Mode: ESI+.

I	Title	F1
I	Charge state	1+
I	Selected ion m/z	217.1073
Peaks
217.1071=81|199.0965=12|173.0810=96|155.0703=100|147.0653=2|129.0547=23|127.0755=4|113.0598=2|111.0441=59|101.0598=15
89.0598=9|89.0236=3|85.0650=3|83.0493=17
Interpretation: The ion is C10H17O5+. Elutes at 394 s.
Peaks:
- 217.1071 C10H17O5+ precursor
- 199.0965 C10H15O4+ (H2O lost)
- 173.0810 C8H13O4+ (C2H4O lost)
- 155.0703 C8H11O3+ (C2H6O2 lost)
- 129.0547 C6H9O3+ (C4H8O2 lost)
- 127.0755 C7H11O2+ (C3H6O3 lost)
- 111.0441 C6H7O2+
- 101.0598 C5H9O2+
- 89.0598 C4H9O2+
- 83.0493 C5H7O+

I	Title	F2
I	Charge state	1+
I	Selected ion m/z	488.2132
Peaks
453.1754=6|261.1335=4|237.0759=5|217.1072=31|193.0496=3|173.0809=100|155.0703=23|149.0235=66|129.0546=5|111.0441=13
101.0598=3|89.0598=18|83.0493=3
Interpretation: Ion C22H34NO11+, likely [M+NH4]+ of C22H30O11; structure open. Elutes at 396 s.
Peaks:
- 453.1754 C22H29O10+ (H2O + NH3 lost)
- 237.0759 C12H13O5+
- 217.1072 C10H17O5+
- 173.0809 C8H13O4+
- 155.0703 C8H11O3+
- 149.0235 C8H5O3+
- 129.0546 C6H9O3+
- 111.0441 C6H7O2+
- 89.0598 C4H9O2+

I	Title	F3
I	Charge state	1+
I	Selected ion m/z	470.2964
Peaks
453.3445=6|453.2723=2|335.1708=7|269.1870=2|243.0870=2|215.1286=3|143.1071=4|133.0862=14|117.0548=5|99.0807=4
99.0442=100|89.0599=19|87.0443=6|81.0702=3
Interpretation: Ion C21H44NO10+, likely [M+NH4]+ of C21H40O10; structure open. Elutes at 395 s.
Peaks:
- 133.0862 C6H13O3+
- 117.0548 C5H9O3+
- 99.0807 C6H11O+
- 99.0442 C5H7O2+
- 89.0599 C4H9O2+
- 87.0443 C4H7O2+

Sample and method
Source given for the study: environmental samples
Mass spectrometer: Q Exactive
Material: reef water dissolved organic matter
Setting: coral reef
Dataset: Moorea2021 Diel PearlJam Recharge
Keywords: Coral reefs, DOM
Repository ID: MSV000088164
